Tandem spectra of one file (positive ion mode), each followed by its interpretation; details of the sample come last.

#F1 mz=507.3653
143.1062 100 C8H15O2+
125.0957 42 C8H13O+
107.0852 20 C8H11+
71.0490 12 C4H7O+
97.1009 9 C7H13+
353.1194 8
127.1114 8 C8H15O+
109.1009 6 C8H13+
85.0645 6 C5H9O+
453.3351 6 C30H45O3+ (loss of 3 H2O)
261.1841 6
201.1269 5 C14H17O+
435.3244 5 C30H43O2+ (loss of H8O4)
261.1065 4
83.0852 4 C6H11+
459.1590 4
144.1097 4
123.1165 4 C9H15+
Interpretation: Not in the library, but it fragments like Cycloastragenol (CC(C)(O)C1CCC(C)(C2C(O)CC3(C)C4CC(O)C5C(C)(C)C(O)CCC56CC46CCC23C)O1) offset by +15.9949 = +O. Ion C30H51O6+, neutral C30H50O6. Suggests an extra oxygen (hydroxylated or oxidized form). The formula is firmer than the structure. Elutes at 268 s.

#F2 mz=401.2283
401.2283 100 precursor
247.1660 90 C14H24NaO2+
248.1694 8
177.0516 7 C8H10NaO3+
Interpretation: Likely formula C22H34O5 ([M+Na]+, ion C22H34NaO5+). Likely class: Prenol lipids. (p = 1.00). Elutes at 288 s.
Possible structures for C22H34O5 [M+Na]+ (probability): 9% Tricycloalternarene 7b, COC1CCC2=C(CC3C(C(C)CCC(O)C(C)(C)O)=CCC3(C)O2)C1=O; 7% Tricycloalternarene 7a, COC1CCC(=O)C2=C1OC1(C)CC=C(C(C)CCC(O)C(C)(C)O)C1C2; 84% not listed

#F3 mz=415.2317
58.0652 100 C3H8N+
312.1695 54 C18H22N3O2+
256.1800 26 C16H22N3+
171.1486 22 C9H19N2O+
415.2330 18 precursor
217.0965 15 C12H13N2O2+
189.1017 15 C11H13N2O+
199.1435 13 C10H19N2O2+
330.1799 13 C18H24N3O3+ (loss of C4H7NO)
302.1492 13 C16H20N3O3+
132.0804 12 C9H10N+
238.1542 11 C12H20N3O2+
358.2112 9 C20H28N3O3+ (loss of C2H3NO)
86.0961 8 C5H12N+
313.1732 7
115.0862 5 C5H11N2O+
188.0700 5 C11H10NO2+
210.1594 5 C11H20N3O+
Interpretation: [M+H]+, C22H30N4O4, CC(C)CC1NC(=O)C(C)N(C)C(=O)CNC(=O)C(=Cc2ccccc2)N(C)C1=O, Tentoxin [level 2] Stereochemistry is not determined. Compound class: Organic acids and derivatives > Carboxylic acids and derivatives. Elutes at 273 s.

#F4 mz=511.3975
143.1062 100 C8H15O2+
127.1113 100 C8H15O+
125.0957 72 C8H13O+
109.1008 51 C8H13+
121.1008 43
71.0490 40 C4H7O+
107.0852 39 C8H11+
155.1061 38 C9H15O2+
147.1163 34 C11H15+
95.0852 29 C7H11+
81.0697 27 C6H9+
167.1061 27 C10H15O2+
159.1164 23 C12H15+
133.1007 22 C10H13+
183.1372 22 C11H19O2+
93.0696 22 C7H9+
439.3553 21 C30H47O2+ (loss of H8O4)
135.1163 21 C10H15+
Interpretation: Likely formula C30H54O6 ([M+H]+, ion C30H55O6+). (p = 0.90). Elutes at 275 s.

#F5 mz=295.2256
277.2154 100 C18H29O2+ (loss of H2O)
81.0697 52 C6H9+
95.0853 48 C7H11+
295.2271 45 precursor
67.0542 42 C5H7+
107.0852 41 C8H11+
71.0854 40 C5H11+
109.1009 39 C8H13+
99.0802 39 C6H11O+
121.1008 35
151.1113 35 C10H15O+
93.0697 35 C7H9+
147.1164 34 C11H15+
83.0853 33 C6H11+
97.1009 32 C7H13+
69.0698 29 C5H9+
135.1164 27 C10H15+
125.0958 26 C8H13O+
Interpretation: The ion is C18H31O3+. (p = 1.00). Elutes at 278 s.

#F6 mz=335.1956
180.1014 100 C10H14NO2+
134.0961 93 C9H12N+
86.0962 18 C5H12N+
128.1067 18 C7H14NO+
121.1009 12
109.0281 9 C6H5O2+
181.1046 6
135.0994 5
93.0696 4 C7H9+
156.1015 4
149.0956 3
181.1216 3
95.0853 3
107.0853 3
79.0541 3
125.0958 3
81.0697 2
317.1796 2
Interpretation: Likely formula C18H26N2O4 ([M+H]+, ion C18H27N2O4+). Likely class: Carboxylic acids and derivatives. (p = 0.97). Elutes at 266 s.
Possible structures for C18H26N2O4 [M+H]+ (probability): 24% Simplicilliumtide H, CCC(C)C(NC(C)=O)C(=O)N(C)C(Cc1ccccc1)C(=O)O; 6% CC(=O)NC(CC(C)C)C(=O)N(C)C(Cc1ccccc1)C(=O)O (in silico); 70% not listed

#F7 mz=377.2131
177.0877 100 C7H9N6+
207.0982 94 C8H11N6O+
163.0721 40 C6H7N6+
283.1503 26 C11H19N6O3+ (loss of C3H10O3)
269.1348 16
239.1243 13
253.1399 5
208.1015 5
178.0917 4
301.1607 3 C11H21N6O4+ (loss of C3H8O2)
284.1533 2
164.0764 1
270.1373 1
315.1768 1
287.1449 1 C10H19N6O4+ (loss of C4H10O2)
Interpretation: Level 2: C14H28N6O6 | [M+H]+ | COCN(CO)c1nc(N(COC)COC)nc(N(COC)COC)n1. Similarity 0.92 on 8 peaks. Elutes at 261 s.

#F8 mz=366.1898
167.1061 100 C10H15O2+
109.0281 82 C6H5O2+
121.1008 70
329.2102 40
366.1898 36 precursor
321.1322 29 C17H21O6+ (loss of C2H7N)
137.0230 25 C7H5O3+
170.1172 24 C9H16NO2+
347.2204 24
189.1632 23 C14H21+
123.0437 23 C7H7O2+
324.1430 22 C16H22NO6+ (loss of C3H6)
95.0853 21 C7H11+
109.1008 21 C8H13+
81.0697 18 C6H9+
119.0852 18 C9H11+
93.0696 17 C7H9+
147.1164 15 C11H15+
Interpretation: The ion is C19H28NO6+. (p = 0.95). Elutes at 276 s.

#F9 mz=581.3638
581.3636 100 precursor
563.3533 38 C30H52NaO8+ (loss of H2O)
545.3436 20
564.3567 6
541.1394 3
443.0659 3
546.3469 3
527.3338 2
387.0023 1
363.2124 1
279.1559 1
325.1585 1
181.0852 1
551.3574 1
562.3403 1
133.0647 1
463.3043 1
81.0697 1
Interpretation: Likely formula C30H54O9 ([M+Na]+, ion C30H54NaO9+). (p = 0.91). Elutes at 264 s.

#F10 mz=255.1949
149.1321 100 C11H17+
237.1842 87 C15H25O2+ (loss of H2O)
71.0490 46 C4H7O+
219.1739 37 C15H23O+ (loss of 2 H2O)
109.1010 26 C8H13+
107.0853 26 C8H11+
238.1794 25
125.0958 22 C8H13O+
62.0601 22
121.1009 20
93.0697 20 C7H9+
89.0595 19
81.0697 18 C6H9+
95.0852 16 C7H11+
255.1946 16 precursor
151.1114 15 C10H15O+
147.1164 14
123.1165 12 C9H15+
Interpretation: The ion is C15H27O3+. (p = 1.00). Elutes at 266 s.

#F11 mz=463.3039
445.2932 100 C27H41O5+ (loss of H2O)
463.3031 59 precursor
85.0645 47 C5H9O+
427.2818 38 C27H39O4+ (loss of 2 H2O)
113.0594 38 C6H9O2+
285.1840 36 C19H25O2+
409.2722 28 C27H37O3+ (loss of 3 H2O)
303.1943 28 C19H27O3+
267.1738 27
297.2199 23 C21H29O+
187.1476 19 C14H19+
121.0645 18 C8H9O+
446.2976 16
95.0853 16 C7H11+
123.0800 14 C8H11O+
287.1997 14 C19H27O2+
95.0489 14 C6H7O+
179.1059 14 C11H15O2+
Interpretation: The ion is C27H43O6+. Likely class: Steroids and steroid derivatives. (p = 1.00). Elutes at 268 s.

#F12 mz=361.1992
123.0436 100 C7H7O2+
343.1889 93 C21H27O4+ (loss of H2O)
325.1786 65 C21H25O3+ (loss of 2 H2O)
203.1424 50 C14H19O+
95.0488 50 C6H7O+
297.1836 46 C20H25O2+ (loss of CH2O2 + H2O)
315.1941 44 C20H27O3+ (loss of CH2O2)
95.0852 40 C7H11+
361.1982 34 precursor
147.1163 34 C11H15+
145.1007 32 C11H13+
141.0542 31 C7H9O3+
175.1475 28 C13H19+
279.1732 26 C20H23O+ (loss of CH6O4)
121.1008 24
307.1681 24 C21H23O2+ (loss of 3 H2O)
221.1522 24 C14H21O2+
119.0852 22 C9H11+
Interpretation: The ion is C21H29O5+. Likely class: Prenol lipids. (p = 1.00). Elutes at 279 s.

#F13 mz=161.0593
133.0644 100 C9H9O+ (loss of CO)
161.0592 78 precursor
105.0696 59 C8H9+ (loss of C2O2)
143.0490 10 C10H7O+ (loss of H2O)
117.0695 10 C9H9+ (loss of CO2)
134.0678 6
115.0539 6 C9H7+ (loss of CH2O2)
106.0729 3
91.0539 3
119.0852 3
143.0600 2
79.0541 2
55.0180 2
133.0997 2
103.0539 2
Interpretation: The ion is C10H9O2+. (p = 1.00). Elutes at 269 s.
Possible structures for C10H8O2 [M+H]+ (probability): 9% Viburtinal, Cc1cocc2c(C=O)ccc1-2; 4% 3-methyl-1-benzofuran-7-carbaldehyde, Cc1coc2c(C=O)cccc12; 87% not listed

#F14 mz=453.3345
453.3355 100 precursor
435.3249 62 C30H43O2+ (loss of H2O)
127.1114 56 C8H15O+
109.1009 52 C8H13+
167.1062 42 C10H15O2+
121.1008 41
329.0983 35
95.0852 31 C7H11+
107.0853 31 C8H11+
163.0722 27
81.0697 26 C6H9+
71.0490 24 C4H7O+
123.1164 24 C9H15+
133.1008 23 C10H13+
157.1007 23 C12H13+
185.1167 21 C10H17O3+
177.0879 21
125.0958 21 C8H13O+
Interpretation: The ion is C30H45O3+. (p = 0.99). Elutes at 269 s.

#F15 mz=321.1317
109.0281 100 C6H5O2+
167.1061 22 C10H15O2+
121.1008 17
137.0229 16 C7H5O3+
81.0333 12 C5H5O+
125.0593 5 C7H9O2+
79.0540 4
81.0697 4
149.0956 4
93.0696 3
110.0314 3
53.0387 2
95.0488 2
155.0333 2
279.0493 2
321.1333 2 precursor
111.0436 2
127.0387 1
Interpretation: The ion is C17H21O6+. (p = 0.98). Elutes at 288 s.

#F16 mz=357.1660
357.1660 100 precursor
177.0517 46 C8H10NaO3+
203.1037 39 C11H16NaO2+
204.1071 2
178.0549 2
95.0852 2
62.0601 1
81.0697 1
218.0779 1
93.0696 1
121.1006 1
109.1008 1
297.1445 1
60.0445 1
244.1299 1
320.2578 1
338.2660 1
107.0853 1
Interpretation: Likely formula C19H26O5 ([M+Na]+, ion C19H26NaO5+). (p = 0.92). Elutes at 288 s.

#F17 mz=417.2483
134.0960 100 C9H12N+
143.0811 58 C6H11N2O2+
58.0652 30 C3H8N+
304.1645 28 C16H22N3O3+
238.1543 19 C12H20N3O2+
115.0862 19 C5H11N2O+
219.1122 14 C12H15N2O2+
417.2480 12 precursor
256.1646 6 C12H22N3O3+
329.1846 6 C19H25N2O3+ (loss of C3H8N2O)
135.0993 5
314.1848 5 C18H24N3O2+
210.1594 5 C11H20N3O+
162.0908 4 C10H12NO+
171.1487 4 C9H19N2O+
199.1435 4
191.1173 3
305.1674 3
Interpretation: Likely formula C22H32N4O4 ([M+H]+, ion C22H33N4O4+). Likely class: Carboxylic acids and derivatives. (p = 1.00). Elutes at 278 s.
Possible structures for C22H32N4O4 [M+H]+ (probability): 14% CC(C)CC1N=C(O)C(C)N(C)C(=O)CN=C(O)C(Cc2ccccc2)N(C)C1=O; 3% CC(C)CC1NC(=O)C(Cc2ccccc2)N(C)C(=O)CNC(=O)C(C)N(C)C1=O (in silico); 83% not listed

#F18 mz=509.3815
127.1114 100 C8H15O+
143.1063 63 C8H15O2+
125.0958 63 C8H13O+
109.1009 43 C8H13+
155.1061 43 C9H15O2+
71.0490 38 C4H7O+
107.0852 37 C8H11+
145.1008 31 C11H13+
147.1165 29 C11H15+
121.1008 28
133.1008 27 C10H13+
199.1477 26 C15H19+
159.1164 24 C12H15+
95.0852 23 C7H11+
455.3501 23 C30H47O3+ (loss of 3 H2O)
135.1165 23 C10H15+
161.1320 21 C12H17+
81.0696 21 C6H9+
Interpretation: Likely formula C30H52O6 ([M+H]+, ion C30H53O6+). Likely class: Prenol lipids. (p = 0.85). Elutes at 282 s.

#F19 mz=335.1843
163.1112 100 C11H15O+
123.0437 96 C7H7O2+
335.1837 71 precursor
95.0489 67 C6H7O+
181.1218 59 C11H17O2+
285.1476 58 C18H21O3+ (loss of CH6O2)
267.1371 54 C18H19O2+ (loss of CH8O3)
317.1735 46 C19H25O4+ (loss of H2O)
257.1528 45 C17H21O2+ (loss of C2H6O3)
155.0698 41 C8H11O3+
161.0956 39 C11H13O+
121.1008 38
239.1423 34 C17H19O+ (loss of C2H8O4)
225.1266 25 C16H17O+
141.0543 24 C7H9O3+
175.1112 20 C12H15O+
303.1580 19 C18H23O4+ (loss of CH4O)
249.1266 19 C18H17O+ (loss of CH10O4)
Interpretation: The ion is C19H27O5+. (p = 1.00). Elutes at 289 s.

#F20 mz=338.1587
109.0281 100 C6H5O2+
167.1061 55 C10H15O2+
137.0229 38 C7H5O3+
121.1008 27
321.1320 17 C17H21O6+ (loss of NH3)
240.9659 12
81.0333 8 C5H5O+
149.0957 6 C10H13O+
226.9503 4
93.0696 4 C7H9+
110.0314 3
168.1094 3
81.0696 3
212.9713 3
155.0333 3
79.0540 3
95.0852 2
125.0593 2
Interpretation: Likely formula C17H20O6 ([M+NH4]+, ion C17H24NO6+). (p = 0.99). Elutes at 277 s.

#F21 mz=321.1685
163.1112 100 C11H15O+
321.1686 85 precursor
303.1581 75 C18H23O4+ (loss of H2O)
285.1477 69 C18H21O3+ (loss of 2 H2O)
181.1218 58 C11H17O2+
123.0437 51 C7H7O2+
267.1372 51 C18H19O2+ (loss of 3 H2O)
121.1008 36
257.1529 32 C17H21O2+ (loss of CH2O2 + H2O)
145.1008 29 C11H13+
141.0542 29 C7H9O3+
161.0956 28 C11H13O+
95.0489 26 C6H7O+
239.1424 23 C17H19O+ (loss of CH6O4)
175.1112 21 C12H15O+
225.1266 18 C16H17O+ (loss of C2H8O4)
243.1373 16 C16H19O2+ (loss of C2H6O3)
249.1265 15 C18H17O+ (loss of H8O4)
Interpretation: Likely formula C18H24O5 ([M+H]+, ion C18H25O5+). (p = 0.97). Elutes at 270 s.
Possible structures for C18H24O5 [M+H]+ (probability): 4% CC12CCC3C(CCC4(O)C(O)C(=O)C=CC34O)C1CCC2=O; 3% Tricycloalternarene L, CC(CCC(=O)O)C1=CCC2(C)OC3=C(CC12)C(=O)CCC3O; 3% Tricycloalternarene a, CC(CCC(=O)O)C1=CCC2(C)OC3=C(CC12)C(=O)C(O)CC3; 90% not listed

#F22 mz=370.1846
199.1323 100 C11H19O3+
121.1008 78
181.1218 33 C11H17O2+
167.1062 28 C10H15O2+
149.0957 19 C10H13O+
109.0281 16 C6H5O2+
185.1167 12 C10H17O3+
93.0696 12 C7H9+
79.0540 10 C6H7+
139.1113 9 C9H15O+
95.0852 7 C7H11+
200.1357 7
352.2479 6
81.0697 5 C6H9+
107.0852 5 C8H11+
131.0850 4 C10H11+
69.0698 4 C5H9+
122.1042 4
Interpretation: Likely formula C18H24O7 ([M+NH4]+, ion C18H28NO7+). (p = 0.96). Elutes at 267 s.

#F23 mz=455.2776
455.2774 100 precursor
95.0853 54 C7H11+
109.1010 53 C8H13+
127.1114 52 C8H15O+
107.0852 51 C8H11+
81.0697 50 C6H9+
437.2668 47 C28H37O4+ (loss of H2O)
121.1008 44
123.1165 41 C9H15+
188.0699 40
97.0646 34 C6H9O+
231.1374 32 C15H19O2+
407.2570 31 C27H35O3+ (loss of CH4O2)
93.0697 30 C7H9+
159.1163 30 C12H15+
71.0490 30 C4H7O+
99.0802 30 C6H11O+
125.0959 29 C8H13O+
Interpretation: The ion is C28H39O5+. (p = 0.97). Elutes at 289 s.

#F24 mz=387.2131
387.2128 100 precursor
247.1661 76 C14H24NaO2+
248.1695 7
163.0361 3 C7H8NaO3+
Interpretation: Likely formula C21H32O5 ([M+Na]+, ion C21H32NaO5+). (p = 0.98). Elutes at 271 s.
Possible structures for C21H32O5 [M+Na]+ (probability): 22% Talarolutin B, CC1CC(=O)C2=C(O1)OC1(C)CCC3C(C)(C)C(O)CC(O)C3(C)C1C2; 11% Tricycloalternarene 6a, CC(CCC(O)C(C)(C)O)C1=CCC2(C)OC3=C(CC12)C(=O)CCC3O; 11% Tricycloalternarene E, CC(CO)CCCC(C)C1=CCC2(C)OC3=C(CC12O)C(=O)C(O)CC3; 8% Tricycloalternarene 6b, CC(CCC(O)C(C)(C)O)C1=CCC2(C)OC3=C(CC12)C(=O)C(O)CC3; 48% not listed

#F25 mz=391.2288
177.0878 100 C7H9N6+
207.0983 82 C8H11N6O+
283.1505 35
253.1401 4
208.1013 4
284.1537 3
178.0918 3
301.1606 2 C11H21N6O4+ (loss of C4H10O2)
329.1922 2 C13H25N6O4+ (loss of C2H6O2)
149.0227 1
Interpretation: Neutral formula C15H30N6O6 ([M+H]+); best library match Hexa(methoxymethyl)melamine, SMILES COCN(COC)c1nc(N(COC)COC)nc(N(COC)COC)n1. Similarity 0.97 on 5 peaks. Elutes at 262 s.

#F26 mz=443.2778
407.2564 100 C27H35O3+ (loss of 2 H2O)
443.2779 31 precursor
425.2662 21 C27H37O4+ (loss of H2O)
408.2600 15
311.1995 15 C21H27O2+
123.0801 14 C8H11O+
339.1943 12 C22H27O3+
389.2460 11 C27H33O2+ (loss of 3 H2O)
121.0645 7 C8H9O+
283.1690 6 C19H23O2+
349.2149 6 C24H29O2+ (loss of C3H10O3)
285.1840 5 C19H25O2+
265.1581 4 C19H21O+
337.2152 4 C23H29O2+
95.0852 4
426.2690 4
381.1840 4
109.0645 4
Interpretation: The ion is C27H39O5+. (p = 1.00). Elutes at 274 s.

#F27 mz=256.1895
238.1793 100 C14H24NO2+ (loss of H2O)
62.0601 89 C2H8NO+
149.1320 45 C11H17+
237.1841 33
71.0490 19 C4H7O+
93.0696 16 C7H9+
81.0696 16 C6H9+
107.0852 14 C8H11+
219.1737 14
239.1629 11 C14H23O3+ (loss of NH3)
121.1008 11
109.1009 11 C8H13+
95.0852 9 C7H11+
125.0957 9 C8H13O+
89.0594 8
67.0542 8 C5H7+
150.1354 8
256.1903 8 precursor
Interpretation: Best ion formula, uncertain: C14H26NO3+. (p = 0.78). Elutes at 265 s.

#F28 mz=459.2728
459.2722 100 precursor
423.2506 23 C27H35O4+ (loss of 2 H2O)
313.1399 20
85.0646 13 C5H9O+
441.2584 12
405.2403 12 C27H33O3+ (loss of 3 H2O)
113.0594 10 C6H9O2+
157.1006 7 C12H13+
123.0800 7 C8H11O+
161.0956 7 C11H13O+
95.0852 6 C7H11+
311.1994 6 C21H27O2+
121.0645 6 C8H9O+
173.0955 5 C12H13O+
95.0489 5 C6H7O+
281.1531 5 C19H21O2+
97.0645 5 C6H9O+
121.1009 5
Interpretation: The ion is C27H39O6+. (p = 1.00). Elutes at 264 s.

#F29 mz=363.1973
163.0721 100 C6H7N6+
207.0983 87
177.0878 74 C7H9N6+
269.1348 37 C10H17N6O3+ (loss of C3H10O3)
239.1243 20
225.1087 17
178.0918 6
208.1018 6
287.1446 6 C10H19N6O4+ (loss of C3H8O2)
183.1015 5
137.0229 5 C7H5O3+
283.1500 4
317.0665 4
164.0766 3
193.0833 3
301.1604 3
81.0697 3
109.0281 3
Interpretation: Likely formula C13H26N6O6 ([M+H]+, ion C13H27N6O6+). Likely class: Organonitrogen compounds. (p = 0.93). Elutes at 262 s.
Possible structures for C13H26N6O6 [M+H]+ (probability): 46% COCN(CO)c1nc(N(CO)COC)nc(N(COC)COC)n1; 23% COCN(COC)c1nc(N(CO)CO)nc(N(COC)COC)n1; 31% not listed

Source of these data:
Species: Alternaria
Mass spectrometer: Q Exactive
Study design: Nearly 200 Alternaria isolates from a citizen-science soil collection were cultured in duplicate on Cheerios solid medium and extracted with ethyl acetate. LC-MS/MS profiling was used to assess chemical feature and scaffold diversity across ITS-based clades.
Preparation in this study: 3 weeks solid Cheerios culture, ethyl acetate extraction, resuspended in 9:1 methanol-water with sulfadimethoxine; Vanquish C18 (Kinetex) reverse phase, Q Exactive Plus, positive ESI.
Material: fungal culture extract
Extract: ethyl acetate
Method: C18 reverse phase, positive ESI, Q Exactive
Time: 3 weeks
Data set: Chemical and Genetic Fungal Diversity
